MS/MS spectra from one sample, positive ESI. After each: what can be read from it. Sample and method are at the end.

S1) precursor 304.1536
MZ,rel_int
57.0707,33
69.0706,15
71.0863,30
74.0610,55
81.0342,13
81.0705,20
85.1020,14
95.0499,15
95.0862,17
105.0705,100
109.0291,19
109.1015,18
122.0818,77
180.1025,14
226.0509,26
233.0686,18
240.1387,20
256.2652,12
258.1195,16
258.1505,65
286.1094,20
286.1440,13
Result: Tentative composition C17H22NO4+. Retention 12.2 min.
Peak formulas, by exact mass: 57.0707: C4H9+; 69.0706: C5H9+; 71.0863: C5H11+; 74.0610: C3H8NO+; 81.0342: C5H5O+; 81.0705: C6H9+; 85.1020: C6H13+; 95.0499: C6H7O+; 95.0862: C7H11+; 105.0705: C8H9+; 109.0291: C6H5O2+; 109.1015: C8H13+; 122.0818: C4H12NO3+; 180.1025: C10H14NO2+; 233.0686: C12H11NO4+•; 240.1387: C16H18NO+ loss of CH2O2 + H2O; 258.1505: C16H20NO2+ loss of CH2O2

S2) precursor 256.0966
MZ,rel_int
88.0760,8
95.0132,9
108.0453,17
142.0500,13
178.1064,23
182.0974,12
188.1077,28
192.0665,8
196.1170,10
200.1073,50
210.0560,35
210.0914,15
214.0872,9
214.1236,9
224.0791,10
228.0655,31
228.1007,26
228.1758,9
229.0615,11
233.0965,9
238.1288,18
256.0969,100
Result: The ion is C15H14NO3+. Retention 12.3 min.
Peak formulas, by exact mass: 95.0132: C5H3O2+; 108.0453: C6H6NO+; 142.0500: C6H8NO3+; 182.0974: C13H12N+ loss of C2H2O3; 192.0665: C10H10NO3+ loss of C5H4; 200.1073: C13H14NO+ loss of C2O2; 210.0560: C13H8NO2+ loss of C2H6O; 210.0914: C14H12NO+ loss of CH2O2; 214.0872: C13H12NO2+ loss of C2H2O; 256.0969: precursor

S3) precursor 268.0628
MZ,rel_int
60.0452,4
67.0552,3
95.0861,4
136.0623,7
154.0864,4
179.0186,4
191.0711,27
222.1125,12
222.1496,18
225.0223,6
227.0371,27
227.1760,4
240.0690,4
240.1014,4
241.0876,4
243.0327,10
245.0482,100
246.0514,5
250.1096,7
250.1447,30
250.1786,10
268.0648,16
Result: No annotation. Retention 12.2 min.

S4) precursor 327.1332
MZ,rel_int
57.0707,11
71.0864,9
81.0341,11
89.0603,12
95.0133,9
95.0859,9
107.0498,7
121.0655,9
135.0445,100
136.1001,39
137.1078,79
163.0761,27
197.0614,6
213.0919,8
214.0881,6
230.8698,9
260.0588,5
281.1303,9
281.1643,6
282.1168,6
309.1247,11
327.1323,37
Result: Ion C18H19N2O4+; neutral C18H18N2O4, RDBE 11; structure open. Retention 12.4 min.
Peak formulas, by exact mass: 57.0707: C4H9+; 71.0864: C5H11+; 81.0341: C5H5O+; 95.0133: C5H3O2+; 95.0859: C7H11+; 107.0498: C7H7O+; 121.0655: C8H9O+; 135.0445: C8H7O2+; 136.1001: C8H12N2+•; 137.1078: C8H13N2+; 163.0761: C10H11O2+; 197.0614: C13H9O2+; 213.0919: C14H13O2+; 214.0881: C13H12NO2+; 281.1303: C17H17N2O2+ loss of CH2O2; 309.1247: C18H17N2O3+ loss of H2O; 327.1323: precursor

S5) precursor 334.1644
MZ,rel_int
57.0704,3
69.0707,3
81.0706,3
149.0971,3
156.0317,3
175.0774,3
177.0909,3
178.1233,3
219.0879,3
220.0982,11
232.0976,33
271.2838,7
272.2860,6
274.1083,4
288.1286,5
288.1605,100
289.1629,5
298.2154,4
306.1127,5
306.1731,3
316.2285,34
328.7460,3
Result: Likely formula C18H23NO5 ([M+H]+, ion C18H24NO5+). Class: Carboxylic acids and derivatives. Retention 12.5 min.
Peak formulas, by exact mass: 220.0982: C12H14NO3+; 232.0976: C13H14NO3+; 288.1605: C17H22NO3+ loss of CH2O2

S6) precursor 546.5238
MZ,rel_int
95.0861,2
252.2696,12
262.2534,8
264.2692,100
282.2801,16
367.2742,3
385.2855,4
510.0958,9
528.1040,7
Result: Cer 18:1;O2/18:1, C36H69NO3, [M+H-H2O]+; ceramide by its class-specific fragments. Retention 12.5 min.
Peak formulas, by exact mass: 252.2696: C17H34N+; 262.2534: C18H32N+; 264.2692: C18H34N+; 282.2801: C18H36NO+

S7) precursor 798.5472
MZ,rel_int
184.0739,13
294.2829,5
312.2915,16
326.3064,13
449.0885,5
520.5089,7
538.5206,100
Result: Likely formula C40H80NO12P ([M+H]+, ion C40H81NO12P+). Class: Sphingolipids. Retention 12.5 min.
Peak formulas, by exact mass: 184.0739: C5H15NO4P+; 312.2915: C19H38NO2+; 326.3064: C20H40NO2+; 538.5206: C34H68NO3+

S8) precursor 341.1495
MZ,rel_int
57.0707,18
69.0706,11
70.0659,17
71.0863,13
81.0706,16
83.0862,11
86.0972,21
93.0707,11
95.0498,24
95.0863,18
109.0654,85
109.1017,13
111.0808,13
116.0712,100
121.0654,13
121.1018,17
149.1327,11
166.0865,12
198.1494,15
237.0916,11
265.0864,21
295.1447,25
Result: Tentative composition C19H21N2O4+. Another ion of the same compound would help confirm this. Retention 12.5 min.
Peak formulas, by exact mass: 57.0707: C4H9+; 69.0706: C5H9+; 70.0659: C4H8N+; 71.0863: C5H11+; 81.0706: C6H9+; 83.0862: C6H11+; 86.0972: C5H12N+; 93.0707: C7H9+; 95.0498: C6H7O+; 95.0863: C7H11+; 109.0654: C7H9O+; 109.1017: C8H13+; 111.0808: C7H11O+; 116.0712: C5H10NO2+; 121.0654: C8H9O+; 121.1018: C9H13+; 149.1327: C11H17+; 166.0865: C9H12NO2+; 237.0916: C16H13O2+; 265.0864: C17H13O3+ loss of C2H8N2O; 295.1447: C18H19N2O2+ loss of CH2O2

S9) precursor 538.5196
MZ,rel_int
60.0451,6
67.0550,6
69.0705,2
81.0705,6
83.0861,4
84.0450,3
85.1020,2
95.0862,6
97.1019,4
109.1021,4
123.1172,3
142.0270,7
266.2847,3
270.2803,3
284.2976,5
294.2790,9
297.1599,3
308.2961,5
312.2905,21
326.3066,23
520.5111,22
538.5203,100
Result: The ion is C34H68NO3+. Retention 12.2 min.
Peak formulas, by exact mass: 60.0451: C2H6NO+; 67.0550: C5H7+; 69.0705: C5H9+; 81.0705: C6H9+; 83.0861: C6H11+; 84.0450: C4H6NO+; 85.1020: C6H13+; 95.0862: C7H11+; 97.1019: C7H13+; 109.1021: C8H13+; 123.1172: C9H15+; 266.2847: C18H36N+; 270.2803: C17H36NO+; 308.2961: C20H38NO+; 312.2905: C19H38NO2+; 326.3066: C20H40NO2+; 520.5111: C34H66NO2+ loss of H2O; 538.5203: precursor

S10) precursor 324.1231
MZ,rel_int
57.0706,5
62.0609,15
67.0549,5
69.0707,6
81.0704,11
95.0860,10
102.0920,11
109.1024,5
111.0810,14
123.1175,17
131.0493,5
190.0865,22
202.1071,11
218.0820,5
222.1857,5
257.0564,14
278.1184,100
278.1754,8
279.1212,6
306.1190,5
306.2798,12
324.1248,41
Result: The ion is C19H18NO4+. Retention 12.4 min.
Peak formulas, by exact mass: 57.0706: C4H9+; 62.0609: C2H8NO+; 67.0549: C5H7+; 69.0707: C5H9+; 81.0704: C6H9+; 95.0860: C7H11+; 111.0810: C7H11O+; 131.0493: C9H7O+; 190.0865: C11H12NO2+; 218.0820: C12H12NO3+; 278.1184: C18H16NO2+ loss of CH2O2; 324.1248: precursor

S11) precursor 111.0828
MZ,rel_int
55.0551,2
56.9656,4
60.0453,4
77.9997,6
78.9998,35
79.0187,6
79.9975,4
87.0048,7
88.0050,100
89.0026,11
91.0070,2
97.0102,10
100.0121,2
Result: Unassigned. Retention 12.6 min.

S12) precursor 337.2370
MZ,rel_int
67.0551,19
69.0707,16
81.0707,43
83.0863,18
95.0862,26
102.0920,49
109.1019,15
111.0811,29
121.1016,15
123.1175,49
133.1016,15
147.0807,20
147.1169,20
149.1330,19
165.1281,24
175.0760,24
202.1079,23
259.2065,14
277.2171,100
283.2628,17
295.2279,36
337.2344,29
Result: The ion is C20H33O4+. Retention 12.5 min.
Peak formulas, by exact mass: 67.0551: C5H7+; 69.0707: C5H9+; 81.0707: C6H9+; 83.0863: C6H11+; 95.0862: C7H11+; 109.1019: C8H13+; 111.0811: C7H11O+; 121.1016: C9H13+; 123.1175: C9H15+; 133.1016: C10H13+; 147.0807: C10H11O+; 147.1169: C11H15+; 149.1330: C11H17+; 165.1281: C11H17O+; 175.0760: C11H11O2+; 259.2065: C18H27O+ loss of C2H6O3; 277.2171: C18H29O2+ loss of C2H4O2; 295.2279: C18H31O3+ loss of C2H2O

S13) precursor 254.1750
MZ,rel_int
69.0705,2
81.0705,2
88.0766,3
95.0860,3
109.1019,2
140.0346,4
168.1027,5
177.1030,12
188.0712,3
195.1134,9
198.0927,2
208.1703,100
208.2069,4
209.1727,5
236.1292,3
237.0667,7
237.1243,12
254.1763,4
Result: The ion is C14H24NO3+. Retention 12.5 min.
Peak formulas, by exact mass: 140.0346: C6H6NO3+; 168.1027: C9H14NO2+ loss of C5H10O; 208.1703: C13H22NO+ loss of CH2O2; 254.1763: precursor

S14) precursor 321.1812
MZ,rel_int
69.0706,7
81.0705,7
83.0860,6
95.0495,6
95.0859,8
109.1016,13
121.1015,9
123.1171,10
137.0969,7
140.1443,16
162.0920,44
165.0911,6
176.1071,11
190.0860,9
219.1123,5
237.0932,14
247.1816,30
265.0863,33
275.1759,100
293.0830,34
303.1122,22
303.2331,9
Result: The ion is C17H25N2O4+. Retention 12.3 min.
Peak formulas, by exact mass: 69.0706: C5H9+; 81.0705: C6H9+; 83.0860: C6H11+; 95.0495: C6H7O+; 95.0859: C7H11+; 109.1016: C8H13+; 121.1015: C9H13+; 123.1171: C9H15+; 137.0969: C9H13O+; 140.1443: C9H18N+; 162.0920: C10H12NO+; 165.0911: C10H13O2+; 176.1071: C11H14NO+; 247.1816: C15H23N2O+ loss of C2H2O3; 275.1759: C16H23N2O2+ loss of CH2O2

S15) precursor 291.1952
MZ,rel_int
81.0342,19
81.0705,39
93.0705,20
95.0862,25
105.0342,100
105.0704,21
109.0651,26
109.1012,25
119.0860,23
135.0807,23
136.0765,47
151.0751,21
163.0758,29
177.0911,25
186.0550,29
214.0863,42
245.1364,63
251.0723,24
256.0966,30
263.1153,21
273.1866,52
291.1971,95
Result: The ion is C18H27O3+. Retention 12.4 min.
Peak formulas, by exact mass: 81.0342: C5H5O+; 81.0705: C6H9+; 93.0705: C7H9+; 95.0862: C7H11+; 105.0342: C7H5O+; 105.0704: C8H9+; 109.0651: C7H9O+; 109.1012: C8H13+; 119.0860: C9H11+; 135.0807: C9H11O+; 151.0751: C9H11O2+; 163.0758: C10H11O2+; 177.0911: C11H13O2+; 273.1866: C18H25O2+ loss of H2O; 291.1971: precursor

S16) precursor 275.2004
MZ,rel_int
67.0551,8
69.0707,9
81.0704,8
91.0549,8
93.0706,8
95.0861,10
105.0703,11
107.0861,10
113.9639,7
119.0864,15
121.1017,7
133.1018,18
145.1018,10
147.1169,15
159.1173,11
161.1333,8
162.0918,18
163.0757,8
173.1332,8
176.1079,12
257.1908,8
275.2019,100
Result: The ion is C18H27O2+. Retention 12.3 min.
Peak formulas, by exact mass: 67.0551: C5H7+; 69.0707: C5H9+; 81.0704: C6H9+; 91.0549: C7H7+; 93.0706: C7H9+; 95.0861: C7H11+; 105.0703: C8H9+; 107.0861: C8H11+; 119.0864: C9H11+; 121.1017: C9H13+; 133.1018: C10H13+; 145.1018: C11H13+; 147.1169: C11H15+; 159.1173: C12H15+; 161.1333: C12H17+; 163.0757: C10H11O2+; 173.1332: C13H17+; 257.1908: C18H25O+ loss of H2O; 275.2019: precursor

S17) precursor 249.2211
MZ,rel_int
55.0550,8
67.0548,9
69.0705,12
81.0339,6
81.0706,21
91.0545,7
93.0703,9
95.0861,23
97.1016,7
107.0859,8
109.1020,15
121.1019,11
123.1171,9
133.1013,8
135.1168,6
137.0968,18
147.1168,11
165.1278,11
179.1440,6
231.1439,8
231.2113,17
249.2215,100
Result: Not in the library, but it fragments like b-Caryophyllene oxide (C=C1CCC2OC2(C)CCC2C1CC2(C)C) offset by +28.0313 = +C2H4. 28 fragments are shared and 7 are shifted. That gives C17H28O ([M+H]+). The formula is firmer than the structure. Retention 12.4 min.
Peak formulas, by exact mass: 55.0550: C4H7+; 67.0548: C5H7+; 69.0705: C5H9+; 81.0706: C6H9+; 91.0545: C7H7+; 93.0703: C7H9+; 95.0861: C7H11+; 97.1016: C7H13+; 107.0859: C8H11+; 109.1020: C8H13+; 121.1019: C9H13+; 123.1171: C9H15+; 133.1013: C10H13+; 135.1168: C10H15+; 137.0968: C9H13O+; 147.1168: C11H15+; 165.1278: C11H17O+ loss of C6H12; 179.1440: C12H19O+ loss of C5H10; 231.2113: C17H27+ loss of H2O; 249.2215: precursor

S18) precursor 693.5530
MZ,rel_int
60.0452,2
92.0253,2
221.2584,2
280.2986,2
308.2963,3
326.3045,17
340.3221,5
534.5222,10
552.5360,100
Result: Likely formula C37H77N2O7P ([M+H]+, ion C37H78N2O7P+). Class: Organic phosphoric acids and derivatives. Retention 12.2 min.
Peak formulas, by exact mass: 340.3221: C21H42NO2+; 552.5360: C35H70NO3+

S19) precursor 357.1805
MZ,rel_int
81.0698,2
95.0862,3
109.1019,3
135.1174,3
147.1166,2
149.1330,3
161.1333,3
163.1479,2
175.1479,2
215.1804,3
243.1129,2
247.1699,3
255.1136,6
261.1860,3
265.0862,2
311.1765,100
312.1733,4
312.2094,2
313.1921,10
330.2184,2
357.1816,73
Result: Tentative composition C20H25N2O4+. Retention 12.6 min.
Peak formulas, by exact mass: 255.1136: C15H15N2O2+; 311.1765: C19H23N2O2+ loss of CH2O2; 313.1921: C19H25N2O2+ loss of CO2; 357.1816: precursor

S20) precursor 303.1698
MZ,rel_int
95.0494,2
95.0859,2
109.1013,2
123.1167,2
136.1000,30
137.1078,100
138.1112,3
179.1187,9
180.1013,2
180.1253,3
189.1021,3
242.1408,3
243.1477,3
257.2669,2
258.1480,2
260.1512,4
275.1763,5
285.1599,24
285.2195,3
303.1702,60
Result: The ion is C17H23N2O3+. Retention 12.3 min.
Peak formulas, by exact mass: 136.1000: C8H12N2+•; 137.1078: C8H13N2+; 179.1187: C10H15N2O+; 275.1763: C16H23N2O2+ loss of CO; 303.1702: precursor

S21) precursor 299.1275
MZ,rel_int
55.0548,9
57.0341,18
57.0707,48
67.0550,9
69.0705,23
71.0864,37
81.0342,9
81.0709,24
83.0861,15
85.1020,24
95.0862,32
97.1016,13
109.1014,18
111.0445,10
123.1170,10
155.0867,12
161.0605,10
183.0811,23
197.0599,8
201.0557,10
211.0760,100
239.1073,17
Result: The ion is C18H19O4+. Retention 12.3 min.
Peak formulas, by exact mass: 55.0548: C4H7+; 57.0341: C3H5O+; 57.0707: C4H9+; 67.0550: C5H7+; 69.0705: C5H9+; 71.0864: C5H11+; 81.0342: C5H5O+; 81.0709: C6H9+; 83.0861: C6H11+; 85.1020: C6H13+; 95.0862: C7H11+; 97.1016: C7H13+; 109.1014: C8H13+; 111.0445: C6H7O2+; 155.0867: C12H11+; 161.0605: C10H9O2+; 183.0811: C13H11O+; 197.0599: C13H9O2+; 201.0557: C12H9O3+ loss of C6H10O; 211.0760: C14H11O2+ loss of C4H8O2; 239.1073: C16H15O2+ loss of C2H4O2

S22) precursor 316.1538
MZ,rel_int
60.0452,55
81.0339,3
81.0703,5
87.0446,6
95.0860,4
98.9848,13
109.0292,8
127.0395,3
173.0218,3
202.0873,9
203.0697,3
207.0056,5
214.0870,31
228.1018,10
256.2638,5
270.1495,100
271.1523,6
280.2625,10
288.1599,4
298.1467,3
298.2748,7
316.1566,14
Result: The ion is C18H22NO4+. Retention 12.4 min.
Peak formulas, by exact mass: 60.0452: C2H6NO+; 81.0703: C6H9+; 87.0446: C4H7O2+; 95.0860: C7H11+; 109.0292: C6H5O2+; 202.0873: C12H12NO2+; 214.0870: C13H12NO2+; 270.1495: C17H20NO2+ loss of CH2O2; 316.1566: precursor

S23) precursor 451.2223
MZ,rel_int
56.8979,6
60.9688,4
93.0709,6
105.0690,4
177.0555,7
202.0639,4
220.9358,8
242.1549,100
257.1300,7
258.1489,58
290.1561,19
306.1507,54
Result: No confident match or formula. Retention 12.2 min.

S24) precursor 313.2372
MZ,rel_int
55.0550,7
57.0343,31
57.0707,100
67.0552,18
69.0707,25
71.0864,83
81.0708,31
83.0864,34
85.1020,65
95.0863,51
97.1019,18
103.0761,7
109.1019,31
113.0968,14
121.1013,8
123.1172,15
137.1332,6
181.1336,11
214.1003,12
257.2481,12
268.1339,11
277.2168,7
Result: The ion is C18H33O4+. Retention 12.2 min.
Peak formulas, by exact mass: 55.0550: C4H7+; 57.0343: C3H5O+; 57.0707: C4H9+; 67.0552: C5H7+; 69.0707: C5H9+; 71.0864: C5H11+; 81.0708: C6H9+; 83.0864: C6H11+; 85.1020: C6H13+; 95.0863: C7H11+; 97.1019: C7H13+; 103.0761: C5H11O2+; 109.1019: C8H13+; 113.0968: C7H13O+; 121.1013: C9H13+; 123.1172: C9H15+; 137.1332: C10H17+; 257.2481: C16H33O2+ loss of C2O2; 277.2168: C18H29O2+ loss of 2 H2O

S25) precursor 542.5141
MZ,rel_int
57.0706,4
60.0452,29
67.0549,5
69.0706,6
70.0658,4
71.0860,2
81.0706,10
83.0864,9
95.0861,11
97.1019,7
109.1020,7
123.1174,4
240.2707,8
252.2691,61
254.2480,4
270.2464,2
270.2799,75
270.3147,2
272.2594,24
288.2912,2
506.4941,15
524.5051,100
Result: Likely formula C33H67NO4 ([M+H]+, ion C33H68NO4+). Class: Sphingolipids. Retention 12.3 min.
Peak formulas, by exact mass: 57.0706: C4H9+; 60.0452: C2H6NO+; 67.0549: C5H7+; 69.0706: C5H9+; 70.0658: C4H8N+; 81.0706: C6H9+; 83.0864: C6H11+; 95.0861: C7H11+; 97.1019: C7H13+; 109.1020: C8H13+; 252.2691: C17H34N+; 270.2799: C17H36NO+; 272.2594: C16H34NO2+; 506.4941: C33H64NO2+ loss of 2 H2O; 524.5051: C33H66NO3+ loss of H2O

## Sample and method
Source given for the study: cereal vinegar sediment (food)
Instrument: Q Exactive HF-X
Study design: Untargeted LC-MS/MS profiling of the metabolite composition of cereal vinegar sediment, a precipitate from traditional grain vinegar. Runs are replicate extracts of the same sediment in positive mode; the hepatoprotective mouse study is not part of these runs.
Material: cereal vinegar sediment
Extract: 80% methanol
Method: positive mode, HSS T3, Q Exactive HF-X
Dataset: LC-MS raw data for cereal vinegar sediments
Keywords: cereal vinegar sediment, LC-MS
